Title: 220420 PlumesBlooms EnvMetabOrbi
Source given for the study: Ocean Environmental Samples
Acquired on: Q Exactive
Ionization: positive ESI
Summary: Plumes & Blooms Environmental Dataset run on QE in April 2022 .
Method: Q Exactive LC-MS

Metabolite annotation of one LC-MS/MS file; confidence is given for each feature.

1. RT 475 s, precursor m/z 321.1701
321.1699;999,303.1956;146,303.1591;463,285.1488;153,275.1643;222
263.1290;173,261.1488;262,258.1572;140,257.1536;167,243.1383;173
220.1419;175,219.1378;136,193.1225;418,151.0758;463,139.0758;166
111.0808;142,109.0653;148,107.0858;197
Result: C18H25O5+; most likely C18H24O5 as [M+H]+. No structure assigned.
Fragment ions: 107.0858: C8H11+ | 109.0653: C7H9O+ | 111.0808: C7H11O+ | 139.0758: C8H11O2+ | 151.0758: C9H11O2+ | 193.1225: C12H17O2+ | 219.1378: C14H19O2+ | 243.1383: C16H19O2+ (C2H6O3 lost) | 257.1536: C17H21O2+ (CH2O2 + H2O lost) | 261.1488: C16H21O3+ (C2H4O2 lost) | 263.1290: C15H19O4+ (C3H6O lost) | 275.1643: C17H23O3+ (CH2O2 lost) | 285.1488: C18H21O3+ (2 H2O lost) | 303.1591: C18H23O4+ (H2O lost) | 321.1699: C18H25O5+ (precursor)

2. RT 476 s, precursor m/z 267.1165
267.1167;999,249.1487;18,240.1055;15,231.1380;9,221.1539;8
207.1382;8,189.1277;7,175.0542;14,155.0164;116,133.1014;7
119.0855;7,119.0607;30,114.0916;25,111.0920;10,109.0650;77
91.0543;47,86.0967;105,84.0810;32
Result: C13H19N2O2S+; most likely C13H18N2O2S as [M+H]+. No structure assigned. Likely class: Benzene and substituted derivatives.
Fragment ions: 84.0810: C5H10N+ | 86.0967: C5H12N+ | 91.0543: C7H7+ | 109.0650: C7H9O+ | 111.0920: C6H11N2+ | 114.0916: C6H12NO+ | 119.0607: C7H7N2+ | 119.0855: C9H11+ | 133.1014: C10H13+ | 155.0164: C7H7O2S+ | 175.0542: C6H11N2O2S+ (C7H8 lost) | 189.1277: C13H17O+ (H2N2OS lost) | 207.1382: C13H19O2+ (N2S lost) | 240.1055: C12H18NO2S+ (HCN lost) | 267.1167: C13H19N2O2S+ (precursor)
Candidates for C13H18N2O2S [M+H]+, with the chance of each: Cc1ccc(S(=O)(=O)N=CN2CCCCC2)cc1: 0.13 | none of these: 0.87

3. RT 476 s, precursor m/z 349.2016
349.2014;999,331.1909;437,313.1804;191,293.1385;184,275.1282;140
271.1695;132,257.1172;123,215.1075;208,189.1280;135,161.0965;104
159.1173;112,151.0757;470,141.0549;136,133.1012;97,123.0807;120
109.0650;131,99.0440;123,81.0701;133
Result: Ion formula C20H29O5+; adduct and structure open.
Fragment ions: 81.0701: C6H9+ | 99.0440: C5H7O2+ | 109.0650: C7H9O+ | 123.0807: C8H11O+ | 133.1012: C10H13+ | 141.0549: C7H9O3+ | 151.0757: C9H11O2+ | 159.1173: C12H15+ | 161.0965: C11H13O+ | 189.1280: C13H17O+ | 215.1075: C14H15O2+ | 271.1695: C18H23O2+ (C2H6O3 lost) | 275.1282: C16H19O4+ (C4H10O lost) | 293.1385: C16H21O5+ (C4H8 lost) | 313.1804: C20H25O3+ (2 H2O lost) | 331.1909: C20H27O4+ (H2O lost) | 349.2014: C20H29O5+ (precursor)

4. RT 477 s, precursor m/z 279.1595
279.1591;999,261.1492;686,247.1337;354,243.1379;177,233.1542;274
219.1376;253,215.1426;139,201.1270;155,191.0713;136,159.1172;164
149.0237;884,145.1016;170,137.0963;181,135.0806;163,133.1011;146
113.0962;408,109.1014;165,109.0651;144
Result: Ion formula C16H23O4+; adduct and structure open.
Fragment ions: 109.0651: C7H9O+ | 109.1014: C8H13+ | 113.0962: C7H13O+ | 133.1011: C10H13+ | 135.0806: C9H11O+ | 137.0963: C9H13O+ | 145.1016: C11H13+ | 149.0237: C8H5O3+ | 159.1172: C12H15+ | 191.0713: C11H11O3+ (C5H12O lost) | 201.1270: C14H17O+ (C2H6O3 lost) | 215.1426: C15H19O+ (CH2O2 + H2O lost) | 219.1376: C14H19O2+ (C2H4O2 lost) | 233.1542: C15H21O2+ (CH2O2 lost) | 243.1379: C16H19O2+ (2 H2O lost) | 247.1337: C15H19O3+ (CH4O lost) | 261.1492: C16H21O3+ (H2O lost) | 279.1591: C16H23O4+ (precursor)

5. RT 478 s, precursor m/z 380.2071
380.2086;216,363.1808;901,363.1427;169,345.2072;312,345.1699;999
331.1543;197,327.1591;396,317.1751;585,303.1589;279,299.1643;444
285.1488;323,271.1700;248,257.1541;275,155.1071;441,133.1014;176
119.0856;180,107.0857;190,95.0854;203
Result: C20H30NO6+; most likely C20H26O6 as [M+NH4]+. No structure assigned.
Fragment ions: 95.0854: C7H11+ | 107.0857: C8H11+ | 119.0856: C9H11+ | 133.1014: C10H13+ | 155.1071: C9H15O2+ | 257.1541: C17H21O2+ | 271.1700: C18H23O2+ | 285.1488: C18H21O3+ (C2H9NO3 lost) | 299.1643: C19H23O3+ (CH7NO3 lost) | 303.1589: C18H23O4+ (C2H7NO2 lost) | 317.1751: C19H25O4+ (CH5NO2 lost) | 327.1591: C20H23O4+ (2 H2O + NH3 lost) | 331.1543: C19H23O5+ (CH7NO lost) | 345.1699: C20H25O5+ (H2O + NH3 lost) | 363.1808: C20H27O6+ (NH3 lost) | 380.2086: C20H30NO6+ (precursor)

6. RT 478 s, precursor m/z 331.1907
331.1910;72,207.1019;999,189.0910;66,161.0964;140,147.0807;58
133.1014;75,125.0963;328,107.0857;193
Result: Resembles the [M+H]+ spectrum of Oxabolone cipionate (CC12CCC3C4CCC(=O)C(=O)C4CCC3C1CCC2OC(=O)CCC1CCCC1, m/z 415.2843); the precursor differs by -C6H12. 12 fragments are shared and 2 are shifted. That gives C20H26O4 ([M+H]+). The scaffold is a hypothesis. Co-elutes with 3, which gives this ion as a fragment: possibly formed in the source.
Fragment ions: 107.0857: C8H11+ | 125.0963: C8H13O+ | 189.0910: C12H13O2+ | 207.1019: C12H15O3+ | 331.1910: C20H27O4+ (precursor)

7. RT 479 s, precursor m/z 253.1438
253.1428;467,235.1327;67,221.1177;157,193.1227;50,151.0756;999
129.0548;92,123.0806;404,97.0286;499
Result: C14H21O4+; most likely C14H20O4 as [M+H]+. No structure assigned.
Fragment ions: 97.0286: C5H5O2+ | 123.0806: C8H11O+ | 129.0548: C6H9O3+ | 151.0756: C9H11O2+ | 193.1227: C12H17O2+ (C2H4O2 lost) | 221.1177: C13H17O3+ (CH4O lost) | 235.1327: C14H19O3+ (H2O lost) | 253.1428: C14H21O4+ (precursor)

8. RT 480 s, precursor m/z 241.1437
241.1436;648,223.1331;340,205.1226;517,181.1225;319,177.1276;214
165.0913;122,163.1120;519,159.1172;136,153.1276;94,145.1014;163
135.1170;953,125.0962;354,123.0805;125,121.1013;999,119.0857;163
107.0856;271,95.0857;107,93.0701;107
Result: C13H21O4+; most likely C13H20O4 as [M+H]+. No structure assigned.
Fragment ions: 93.0701: C7H9+ | 95.0857: C7H11+ | 107.0856: C8H11+ | 119.0857: C9H11+ | 121.1013: C9H13+ | 123.0805: C8H11O+ | 125.0962: C8H13O+ | 135.1170: C10H15+ | 145.1014: C11H13+ (C2H8O4 lost) | 153.1276: C10H17O+ (C3H4O3 lost) | 159.1172: C12H15+ (CH6O4 lost) | 163.1120: C11H15O+ (C2H6O3 lost) | 165.0913: C10H13O2+ (C3H8O2 lost) | 177.1276: C12H17O+ (CH2O2 + H2O lost) | 181.1225: C11H17O2+ (C2H4O2 lost) | 205.1226: C13H17O2+ (2 H2O lost) | 223.1331: C13H19O3+ (H2O lost) | 241.1436: C13H21O4+ (precursor)

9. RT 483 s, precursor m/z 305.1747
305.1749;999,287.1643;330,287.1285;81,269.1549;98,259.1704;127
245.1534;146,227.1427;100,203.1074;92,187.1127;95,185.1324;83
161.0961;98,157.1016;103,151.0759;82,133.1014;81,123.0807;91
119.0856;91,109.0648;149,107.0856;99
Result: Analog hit: parthenolide | C=C1C(=O)OC2C1CCC(C)=CCCC1(C)OC21 | [M+H]+ | delta +56.0262 | +C3H4O. (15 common, 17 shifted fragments) Likely C18H24O4, observed as [M+H]+. The formula is firmer than the structure.
Fragment ions: 107.0856: C8H11+ | 109.0648: C7H9O+ | 119.0856: C9H11+ | 123.0807: C8H11O+ | 133.1014: C10H13+ | 151.0759: C9H11O2+ | 157.1016: C12H13+ | 161.0961: C11H13O+ | 185.1324: C14H17+ | 187.1127: C13H15O+ | 203.1074: C13H15O2+ | 227.1427: C16H19O+ (C2H6O3 lost) | 245.1534: C16H21O2+ (C2H4O2 lost) | 259.1704: C17H23O2+ (CH2O2 lost) | 269.1549: C18H21O2+ (2 H2O lost) | 287.1643: C18H23O3+ (H2O lost) | 305.1749: C18H25O4+ (precursor)

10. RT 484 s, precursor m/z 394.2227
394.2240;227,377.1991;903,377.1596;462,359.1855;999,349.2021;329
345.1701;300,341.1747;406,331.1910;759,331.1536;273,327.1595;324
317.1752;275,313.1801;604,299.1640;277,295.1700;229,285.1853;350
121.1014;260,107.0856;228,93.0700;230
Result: C21H32NO6+; most likely C21H28O6 as [M+NH4]+. No structure assigned.
Fragment ions: 93.0700: C7H9+ | 107.0856: C8H11+ | 121.1014: C9H13+ | 285.1853: C19H25O2+ | 295.1700: C20H23O2+ (CH9NO4 lost) | 299.1640: C19H23O3+ (C2H9NO3 lost) | 313.1801: C20H25O3+ (CH7NO3 lost) | 317.1752: C19H25O4+ (C2H7NO2 lost) | 327.1595: C20H23O4+ (CH9NO2 lost) | 331.1536: C19H23O5+ (C2H9NO lost) | 331.1910: C20H27O4+ (CH5NO2 lost) | 341.1747: C21H25O4+ (2 H2O + NH3 lost) | 345.1701: C20H25O5+ (CH7NO lost) | 349.2021: C20H29O5+ (CH3NO lost) | 359.1855: C21H27O5+ (H2O + NH3 lost) | 394.2240: C21H32NO6+ (precursor)

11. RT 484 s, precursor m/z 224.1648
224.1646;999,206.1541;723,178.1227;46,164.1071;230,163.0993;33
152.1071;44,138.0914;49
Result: C13H22NO2+; most likely C13H21NO2 as [M+H]+. No structure assigned.
Fragment ions: 138.0914: C8H12NO+ (C5H10O lost) | 152.1071: C9H14NO+ (C4H8O lost) | 164.1071: C10H14NO+ (C3H8O lost) | 178.1227: C11H16NO+ (C2H6O lost) | 206.1541: C13H20NO+ (H2O lost) | 224.1646: C13H22NO2+ (precursor)

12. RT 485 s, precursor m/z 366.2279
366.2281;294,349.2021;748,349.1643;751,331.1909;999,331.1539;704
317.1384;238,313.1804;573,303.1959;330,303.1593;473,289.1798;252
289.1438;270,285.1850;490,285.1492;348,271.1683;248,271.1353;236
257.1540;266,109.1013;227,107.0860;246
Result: C20H32NO5+; most likely C20H28O5 as [M+NH4]+. No structure assigned.
Fragment ions: 107.0860: C8H11+ | 109.1013: C8H13+ | 257.1540: C17H21O2+ | 285.1492: C18H21O3+ (C2H11NO2 lost) | 285.1850: C19H25O2+ (CH7NO3 lost) | 289.1438: C17H21O4+ (C3H11NO lost) | 289.1798: C18H25O3+ (C2H7NO2 lost) | 303.1593: C18H23O4+ (C2H9NO lost) | 303.1959: C19H27O3+ (CH5NO2 lost) | 313.1804: C20H25O3+ (2 H2O + NH3 lost) | 331.1909: C20H27O4+ (H2O + NH3 lost) | 349.2021: C20H29O5+ (NH3 lost) | 366.2281: C20H32NO5+ (precursor)
